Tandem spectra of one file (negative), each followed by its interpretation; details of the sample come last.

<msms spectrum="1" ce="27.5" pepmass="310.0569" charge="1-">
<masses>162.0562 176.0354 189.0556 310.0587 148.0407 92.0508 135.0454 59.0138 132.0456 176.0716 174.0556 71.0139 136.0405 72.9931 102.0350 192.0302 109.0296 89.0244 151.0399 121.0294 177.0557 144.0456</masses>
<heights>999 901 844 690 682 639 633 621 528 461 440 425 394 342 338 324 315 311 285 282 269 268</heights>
<assignment>"C9H8NO2-" "C9H6NO3-" "C11H9O3-" "precursor" "C8H6NO2-" "C6H6N-" "C8H7O2-" "C2H3O2-" "C8H6NO-" "C10H10NO2-" "C10H8NO2-" "C3H3O2-" "C7H6NO2-" "C2HO3-" "C7H4N-" "C9H6NO4-" "C6H5O2-" "C3H5O3-" "C8H7O3-" "C7H5O2-" "C10H9O3-" "C9H6NO-"</assignment>
</msms>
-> C13H12NO8-; most likely C13H13NO8 as [M-H]-. No structure assigned.

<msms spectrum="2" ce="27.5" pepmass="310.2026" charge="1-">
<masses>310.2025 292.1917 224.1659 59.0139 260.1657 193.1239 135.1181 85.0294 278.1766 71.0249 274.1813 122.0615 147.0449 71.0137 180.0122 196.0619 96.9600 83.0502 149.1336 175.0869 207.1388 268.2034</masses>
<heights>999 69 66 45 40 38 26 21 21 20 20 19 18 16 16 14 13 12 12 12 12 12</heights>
<assignment>"precursor" "C17H26NO3- loss of H2O" "C13H22NO2- loss of C4H6O2" "C2H3O2-" "C16H22NO2- loss of CH6O2" "C12H17O2-" "C10H15-" "C4H5O2-" "C16H24NO3- loss of CH4O" "" "C17H24NO2- loss of 2 H2O" "C7H8NO-" "C9H7O2-" "C3H3O2-" "" "C9H10NO4-" "" "C5H7O-" "C11H17-" "" "C13H19O2-" ""</assignment>
</msms>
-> C17H28NO4-; most likely C17H29NO4 as [M-H]-. No structure assigned.

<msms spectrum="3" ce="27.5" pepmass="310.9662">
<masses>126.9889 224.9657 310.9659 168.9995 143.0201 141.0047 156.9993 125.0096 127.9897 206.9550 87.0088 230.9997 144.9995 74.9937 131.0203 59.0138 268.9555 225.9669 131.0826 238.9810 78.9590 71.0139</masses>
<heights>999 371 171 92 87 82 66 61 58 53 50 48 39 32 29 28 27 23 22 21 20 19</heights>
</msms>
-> Not annotated.

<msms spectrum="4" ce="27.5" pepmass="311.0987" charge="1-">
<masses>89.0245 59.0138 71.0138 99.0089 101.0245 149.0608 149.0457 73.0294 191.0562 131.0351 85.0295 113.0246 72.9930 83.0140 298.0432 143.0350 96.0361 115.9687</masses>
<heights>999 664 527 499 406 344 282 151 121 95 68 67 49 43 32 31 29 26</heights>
<assignment>"C3H5O3-" "C2H3O2-" "C3H3O2-" "" "C4H5O3-" "" "C5H9O5-" "C3H5O2-" "C7H11O6-" "C5H7O4-" "C4H5O2-" "C5H5O3-" "" "C4H3O2-" "" "C6H7O4-" "" ""</assignment>
</msms>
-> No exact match. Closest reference: Melibiose, OCC1OC(OCC2OC(O)C(O)C(O)C2O)C(O)C(O)C1O ([M-H]- 341.1089), shifted by -30.0106 (-CH2O). Formula C11H20O10, [M-H]-. Treat the relationship as a lead only. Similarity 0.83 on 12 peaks.

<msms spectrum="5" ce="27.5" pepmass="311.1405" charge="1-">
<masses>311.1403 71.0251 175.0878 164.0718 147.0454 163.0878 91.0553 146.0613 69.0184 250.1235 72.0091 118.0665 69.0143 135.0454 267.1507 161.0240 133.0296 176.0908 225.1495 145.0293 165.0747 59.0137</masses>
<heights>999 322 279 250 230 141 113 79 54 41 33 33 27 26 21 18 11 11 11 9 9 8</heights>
<assignment>"precursor" "C2H3N2O-" "C10H11N2O-" "C9H10NO2-" "C9H7O2-" "C9H11N2O-" "C7H7-" "C9H8NO-" "" "C17H16NO- loss of CH3NO2" "C2H2NO2-" "C8H8N-" "" "C8H7O2-" "C17H19N2O- loss of CO2" "C9H5O3-" "" "" "" "" "" ""</assignment>
</msms>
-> The ion is C18H19N2O3-. Likely class: Carboxylic acids and derivatives.

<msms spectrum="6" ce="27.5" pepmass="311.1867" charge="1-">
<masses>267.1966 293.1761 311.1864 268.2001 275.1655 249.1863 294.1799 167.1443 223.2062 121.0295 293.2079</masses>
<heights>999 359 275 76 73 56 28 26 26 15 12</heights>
<assignment>"C16H27O3- loss of CO2" "C17H25O4- loss of H2O" "precursor" "" "C17H23O3- loss of 2 H2O" "C16H25O2- loss of CH2O3" "" "" "" "" ""</assignment>
</msms>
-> C17H27O5-; most likely C17H28O5 as [M-H]-. No structure assigned.
Structure candidates for C17H28O5 [M-H]-, most likely first: 11-(2-hydroxy-3,4-dimethyl-5-oxofuran-2-yl)undecanoic acid, CC1=C(C)C(O)(CCCCCCCCCCC(=O)O)OC1=O: 35% | other: 65%

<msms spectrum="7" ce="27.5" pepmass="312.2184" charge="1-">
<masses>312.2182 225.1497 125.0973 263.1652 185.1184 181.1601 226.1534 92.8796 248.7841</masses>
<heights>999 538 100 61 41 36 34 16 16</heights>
<assignment>"precursor" "C13H21O3- loss of C4H9NO" "C8H13O-" "C16H23O3- loss of CH7NO" "C10H17O3-" "C12H21O-" "" "" ""</assignment>
</msms>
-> C17H30NO4-; most likely C17H31NO4 as [M-H]-. No structure assigned.

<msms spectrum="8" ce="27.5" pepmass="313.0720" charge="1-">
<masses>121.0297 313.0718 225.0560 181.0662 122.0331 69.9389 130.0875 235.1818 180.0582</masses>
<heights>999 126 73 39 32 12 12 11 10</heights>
<assignment>"C7H5O2-" "precursor" "C14H9O3- loss of C3H4O3" "" "" "" "" "" ""</assignment>
</msms>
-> C17H13O6-; most likely C17H14O6 as [M-H]-. No structure assigned.

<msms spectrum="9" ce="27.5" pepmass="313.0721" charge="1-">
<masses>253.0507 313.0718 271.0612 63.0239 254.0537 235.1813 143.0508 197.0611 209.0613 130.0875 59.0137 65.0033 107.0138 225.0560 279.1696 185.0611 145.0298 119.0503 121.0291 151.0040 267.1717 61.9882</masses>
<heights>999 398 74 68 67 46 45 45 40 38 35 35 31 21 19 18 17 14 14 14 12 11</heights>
<assignment>"C15H9O4- from *C1C(=O)c2c(O)cc(O)cc2OC1c1ccccc1" "precursor" "C15H11O5- loss of C2H2O" "C5H3-" "" "" "C10H7O-" "C13H9O2-" "C14H9O2-" "" "C2H3O2- acetate or sugar cross-ring ion" "C4HO-" "" "C14H9O3- loss of C3H4O3" "" "C12H9O2-" "C9H5O2-" "" "" "" "" ""</assignment>
</msms>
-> Neutral formula C17H14O6 ([M-H]-); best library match [(2S,3S)-5,7-dihydroxy-4-oxo-2-phenyl-2,3-dihydrochromen-3-yl] acetate, SMILES c1c(O)cc(O)c2c1OC(c1ccccc1)C(OC(C)=O)C2=O. Belongs to Flavonoids. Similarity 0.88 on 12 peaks.

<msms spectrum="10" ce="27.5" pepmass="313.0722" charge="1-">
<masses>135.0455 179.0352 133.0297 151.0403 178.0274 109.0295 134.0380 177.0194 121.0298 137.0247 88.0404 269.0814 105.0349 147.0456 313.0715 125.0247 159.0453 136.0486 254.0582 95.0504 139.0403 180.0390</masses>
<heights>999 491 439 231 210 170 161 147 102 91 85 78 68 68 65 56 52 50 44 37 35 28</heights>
<assignment>"C8H7O2-" "C9H7O4-" "C8H5O2-" "C8H7O3-" "C9H6O4-•" "C6H5O2-" "C8H6O2-•" "C9H5O4-" "C7H5O2-" "C7H5O3-" "" "" "C7H5O-" "C9H7O2-" "precursor" "C6H5O3-" "C10H7O2-" "" "" "" "" ""</assignment>
</msms>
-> C17H13O6-; most likely C17H14O6 as [M-H]-. No structure assigned.
Structure candidates for C17H14O6 [M-H]-, most likely first: O=C(O)C=Cc1ccc2c(c1)OCC(c1ccc(O)c(O)c1)O2 (in silico): 11% | 3,4-Dihydroxycinnamoyl-(Z)-2-(3,4-dihydroxyphenyl)ethenol, O=C(C=Cc1ccc(O)c(O)c1)OC=Cc1ccc(O)c(O)c1: 8% | other: 81%

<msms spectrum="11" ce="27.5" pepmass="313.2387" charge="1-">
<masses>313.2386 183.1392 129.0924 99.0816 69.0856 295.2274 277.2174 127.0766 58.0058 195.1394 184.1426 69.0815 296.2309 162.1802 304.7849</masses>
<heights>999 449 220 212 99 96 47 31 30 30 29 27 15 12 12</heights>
<assignment>"precursor" "C11H19O2-" "C7H13O2-" "C6H11O-" "" "" "C18H29O2- loss of 2 H2O" "C7H11O2-" "" "C12H19O2-" "" "" "" "" ""</assignment>
</msms>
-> [M-H]- of FA 18:1;O2, C18H34O4; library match, given at the level the spectrum supports. (fatty acid). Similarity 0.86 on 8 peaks.

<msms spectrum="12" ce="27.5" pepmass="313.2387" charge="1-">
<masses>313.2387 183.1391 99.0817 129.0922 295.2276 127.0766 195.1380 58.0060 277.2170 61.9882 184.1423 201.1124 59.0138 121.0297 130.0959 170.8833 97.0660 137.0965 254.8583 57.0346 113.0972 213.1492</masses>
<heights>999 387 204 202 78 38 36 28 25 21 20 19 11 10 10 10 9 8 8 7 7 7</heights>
<assignment>"precursor" "C11H19O2-" "C6H11O-" "C7H13O2-" "C18H31O3- loss of H2O" "C7H11O2-" "" "" "C18H29O2- loss of 2 H2O" "" "" "" "" "" "" "" "" "" "" "" "" ""</assignment>
</msms>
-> C18H34O4, seen as [M-H]-: FA 18:1;O2. Only the carbons, unsaturation and extra oxygens of the chain are known. (fatty acid). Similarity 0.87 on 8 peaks.

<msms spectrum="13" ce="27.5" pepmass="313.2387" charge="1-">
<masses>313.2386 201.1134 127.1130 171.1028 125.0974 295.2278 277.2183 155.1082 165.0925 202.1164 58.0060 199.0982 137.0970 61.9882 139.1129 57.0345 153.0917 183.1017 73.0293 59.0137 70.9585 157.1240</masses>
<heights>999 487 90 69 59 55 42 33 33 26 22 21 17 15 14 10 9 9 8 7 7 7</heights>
<assignment>"precursor" "C10H17O4-" "C8H15O-" "C9H15O3-" "C8H13O-" "C18H31O3- loss of H2O" "C18H29O2- loss of 2 H2O" "C9H15O2-" "C10H13O2-" "" "" "C10H15O4-" "" "" "C9H15O-" "" "" "" "" "" "" "C9H17O2-"</assignment>
</msms>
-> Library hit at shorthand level: FA 18:1;O2 | C18H34O4 | [M-H]-. Only the carbons, unsaturation and extra oxygens of the chain are known. Class: fatty acid. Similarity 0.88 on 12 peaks.

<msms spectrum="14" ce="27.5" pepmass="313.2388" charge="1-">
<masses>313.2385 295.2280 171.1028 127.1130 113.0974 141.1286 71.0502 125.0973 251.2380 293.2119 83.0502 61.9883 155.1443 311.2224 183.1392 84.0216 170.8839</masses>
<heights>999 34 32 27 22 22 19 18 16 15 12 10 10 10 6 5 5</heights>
<assignment>"precursor" "C18H31O3- loss of H2O" "C9H15O3-" "C8H15O-" "C7H13O-" "C9H17O-" "C4H7O-" "C8H13O-" "C17H31O- loss of CH2O3" "" "C5H7O-" "" "C10H19O-" "" "C11H19O2-" "" ""</assignment>
</msms>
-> The ion is C18H33O4-. Likely class: Fatty Acyls.

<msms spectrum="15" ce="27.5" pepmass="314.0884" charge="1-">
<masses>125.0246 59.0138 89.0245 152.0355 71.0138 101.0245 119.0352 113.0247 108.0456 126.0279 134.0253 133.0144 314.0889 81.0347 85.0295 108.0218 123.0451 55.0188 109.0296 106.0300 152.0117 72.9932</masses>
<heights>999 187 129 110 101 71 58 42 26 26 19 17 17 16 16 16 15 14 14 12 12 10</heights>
<assignment>"C6H5O3-" "C2H3O2-" "C3H5O3-" "C7H6NO3-" "C3H3O2-" "C4H5O3-" "C4H7O4-" "C5H5O3-" "" "" "" "" "precursor" "" "" "" "" "" "" "" "" ""</assignment>
</msms>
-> C13H16NO8-; most likely C13H17NO8 as [M-H]-. No structure assigned.

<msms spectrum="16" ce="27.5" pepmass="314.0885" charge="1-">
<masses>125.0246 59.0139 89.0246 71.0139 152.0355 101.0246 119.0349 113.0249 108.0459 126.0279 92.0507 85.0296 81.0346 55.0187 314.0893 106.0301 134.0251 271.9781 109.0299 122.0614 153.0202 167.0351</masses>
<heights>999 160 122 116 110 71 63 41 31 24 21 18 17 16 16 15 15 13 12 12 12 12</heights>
<assignment>"C6H5O3-" "C2H3O2-" "C3H5O3-" "C3H3O2-" "C7H6NO3-" "C4H5O3-" "C4H7O4-" "C5H5O3-" "" "" "" "" "" "" "precursor" "" "" "" "" "" "" ""</assignment>
</msms>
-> C13H16NO8-; most likely C13H17NO8 as [M-H]-. No structure assigned.

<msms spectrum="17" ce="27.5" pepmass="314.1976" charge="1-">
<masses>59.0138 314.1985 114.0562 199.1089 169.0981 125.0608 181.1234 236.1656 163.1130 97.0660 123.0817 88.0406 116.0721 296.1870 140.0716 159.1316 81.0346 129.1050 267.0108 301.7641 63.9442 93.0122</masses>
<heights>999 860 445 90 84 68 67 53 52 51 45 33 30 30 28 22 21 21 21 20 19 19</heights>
<assignment>"C2H3O2-" "precursor" "C5H8NO2-" "" "" "C7H9O2-" "C11H17O2-" "C14H22NO2- loss of C2H6O3" "C11H15O-" "C6H9O-" "C8H11O-" "" "" "" "" "" "" "" "" "" "" ""</assignment>
</msms>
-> Tentative composition C16H28NO5-.

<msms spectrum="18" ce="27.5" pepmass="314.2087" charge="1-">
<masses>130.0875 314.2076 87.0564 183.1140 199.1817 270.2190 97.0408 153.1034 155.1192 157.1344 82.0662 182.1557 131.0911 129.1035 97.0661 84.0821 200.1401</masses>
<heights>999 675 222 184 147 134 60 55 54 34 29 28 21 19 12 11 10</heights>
<assignment>"C6H12NO2-" "precursor" "C3H7N2O-" "C9H15N2O2-" "C11H23N2O-" "C14H28N3O2- loss of CO2" "C4H5N2O-" "C8H13N2O-" "C8H15N2O-" "" "" "" "" "" "" "" ""</assignment>
</msms>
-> C15H28N3O4-; most likely C15H29N3O4 as [M-H]-. No structure assigned.
Structure candidates for C15H29N3O4 [M-H]-, most likely first: Ala-Ile-Ile, CCC(C)C(NC(=O)C(NC(=O)C(C)N)C(C)CC)C(=O)O: 6% | Ala-Leu-Leu, CC(C)CC(NC(=O)C(CC(C)C)NC(=O)C(C)N)C(=O)O: 4% | other: 90%

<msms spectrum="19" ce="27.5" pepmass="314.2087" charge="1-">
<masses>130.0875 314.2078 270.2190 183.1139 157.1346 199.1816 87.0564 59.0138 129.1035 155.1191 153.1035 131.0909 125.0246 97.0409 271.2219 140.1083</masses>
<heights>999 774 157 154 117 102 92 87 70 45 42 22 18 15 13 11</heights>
<assignment>"C6H12NO2-" "precursor" "C14H28N3O2- loss of CO2" "C9H15N2O2-" "C8H17N2O-" "C11H23N2O-" "C3H7N2O-" "C2H3O2-" "C6H13N2O-" "C8H15N2O-" "C8H13N2O-" "" "" "" "" ""</assignment>
</msms>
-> C15H28N3O4-; most likely C15H29N3O4 as [M-H]-. No structure assigned.
Structure candidates for C15H29N3O4 [M-H]-, most likely first: Ala-Ile-Ile, CCC(C)C(NC(=O)C(NC(=O)C(C)N)C(C)CC)C(=O)O: 6% | Ala-Leu-Leu, CC(C)CC(NC(=O)C(CC(C)C)NC(=O)C(C)N)C(=O)O: 4% | other: 90%

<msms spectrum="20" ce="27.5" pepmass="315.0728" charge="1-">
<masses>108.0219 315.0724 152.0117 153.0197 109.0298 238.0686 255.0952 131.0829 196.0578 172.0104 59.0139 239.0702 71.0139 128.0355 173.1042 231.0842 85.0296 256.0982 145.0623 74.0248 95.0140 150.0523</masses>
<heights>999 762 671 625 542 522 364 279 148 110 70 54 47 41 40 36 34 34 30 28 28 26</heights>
<assignment>"C6H4O2-•" "precursor" "C7H4O4-•" "C7H5O4-" "C6H5O2-" "" "" "" "" "" "C2H3O2-" "" "C3H3O2-" "" "" "" "" "" "" "" "" ""</assignment>
</msms>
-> C13H15O9-; most likely C13H16O9 as [M-H]-. No structure assigned. Likely class: Organooxygen compounds.
Structure candidates for C13H16O9 [M-H]-, most likely first: gentisic acid 5-O-beta-glucoside, O=C(O)c1cc(OC2OC(CO)C(O)C(O)C2O)ccc1O: 15% | Protocatechuic acid 4-O-beta-glucoside, O=C(O)c1ccc(OC2OC(CO)C(O)C(O)C2O)c(O)c1: 4% | 2,3-dihydroxybenzoic acid 3-O-glucoside, O=C(O)c1cccc(OC2OC(CO)C(O)C(O)C2O)c1O: 3% | 2,5-dihydroxybenzoic acid 2-O-glucoside, O=C(O)c1cc(O)ccc1OC1OC(CO)C(O)C(O)C1O: 3% | other: 75%

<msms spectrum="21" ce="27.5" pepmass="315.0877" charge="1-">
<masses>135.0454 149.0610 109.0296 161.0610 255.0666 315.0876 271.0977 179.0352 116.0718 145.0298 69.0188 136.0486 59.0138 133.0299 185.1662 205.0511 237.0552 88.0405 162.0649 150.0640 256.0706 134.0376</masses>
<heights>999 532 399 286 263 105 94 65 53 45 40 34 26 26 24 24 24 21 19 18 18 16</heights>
<assignment>"C8H7O2-" "C9H9O2-" "C6H5O2-" "C10H9O2-" "C15H11O4- loss of C2H4O2" "precursor" "C16H15O4- loss of CO2" "C9H7O4-" "" "C9H5O2-" "" "" "" "" "" "" "" "" "" "" "" ""</assignment>
</msms>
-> The ion is C17H15O6-.

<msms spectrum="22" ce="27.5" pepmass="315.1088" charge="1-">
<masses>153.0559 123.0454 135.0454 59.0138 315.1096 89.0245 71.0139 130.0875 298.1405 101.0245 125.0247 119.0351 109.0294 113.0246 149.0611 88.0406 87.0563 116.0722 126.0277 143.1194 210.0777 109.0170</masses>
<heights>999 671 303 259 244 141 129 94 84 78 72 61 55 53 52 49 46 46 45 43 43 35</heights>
<assignment>"C8H9O3-" "C7H7O2-" "C8H7O2-" "C2H3O2-" "precursor" "C3H5O3-" "C3H3O2-" "" "" "C4H5O3-" "" "C4H7O4-" "" "C5H5O3-" "" "" "" "" "" "" "" ""</assignment>
</msms>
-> [M-H]- of C14H20O8. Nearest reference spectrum 2-Hydroxy-4-(2-hydroxyethyl)phenyl-beta-D-glucopyranoside, OCCc1ccc(OC2OC(CO)C(O)C(O)C2O)c(O)c1; the fit is partial, so an isomer is as likely. Class: Organic oxygen compounds > Organooxygen compounds. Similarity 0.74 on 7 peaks.

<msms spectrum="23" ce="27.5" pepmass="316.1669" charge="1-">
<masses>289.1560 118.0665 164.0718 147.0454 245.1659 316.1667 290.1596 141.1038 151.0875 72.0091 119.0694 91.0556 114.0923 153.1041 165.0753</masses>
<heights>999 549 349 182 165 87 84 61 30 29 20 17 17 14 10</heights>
<assignment>"C16H21N2O3- loss of HCN" "C8H8N-" "C9H10NO2-" "C9H7O2-" "C15H21N2O- loss of C2HNO2" "precursor" "" "C7H13N2O-" "" "" "" "" "" "" ""</assignment>
</msms>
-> C17H22N3O3-; most likely C17H23N3O3 as [M-H]-. No structure assigned.

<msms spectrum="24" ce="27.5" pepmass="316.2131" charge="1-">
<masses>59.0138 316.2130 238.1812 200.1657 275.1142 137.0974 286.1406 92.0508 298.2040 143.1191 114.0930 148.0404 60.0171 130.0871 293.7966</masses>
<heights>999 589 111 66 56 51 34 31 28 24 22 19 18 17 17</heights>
<assignment>"C2H3O2-" "precursor" "C14H24NO2- loss of C2H6O3" "C11H22NO2-" "" "C9H13O-" "" "" "" "" "" "" "" "" ""</assignment>
</msms>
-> The ion is C16H30NO5-.

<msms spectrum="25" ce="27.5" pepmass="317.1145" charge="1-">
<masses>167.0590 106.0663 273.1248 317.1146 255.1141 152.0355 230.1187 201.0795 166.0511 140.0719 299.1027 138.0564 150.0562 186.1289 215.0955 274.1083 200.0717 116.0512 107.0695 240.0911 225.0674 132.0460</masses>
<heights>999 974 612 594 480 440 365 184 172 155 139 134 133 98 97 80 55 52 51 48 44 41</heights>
<assignment>"C8H9NO3-•" "C7H8N-" "C15H17N2O3- loss of CO2" "precursor" "C15H15N2O2- loss of CH2O3" "C7H6NO3-" "C14H16NO2- loss of C2HNO3" "C12H11NO2-•" "C8H8NO3-" "C7H10NO2-" "" "C7H8NO2-" "C8H8NO2-" "C13H16N-" "" "C15H16NO4- loss of HNCO" "C12H10NO2-" "C8H6N-" "" "" "C13H9N2O2- loss of C3H8O3" "C8H6NO-"</assignment>
</msms>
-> C16H17N2O5-; most likely C16H18N2O5 as [M-H]-. No structure assigned.
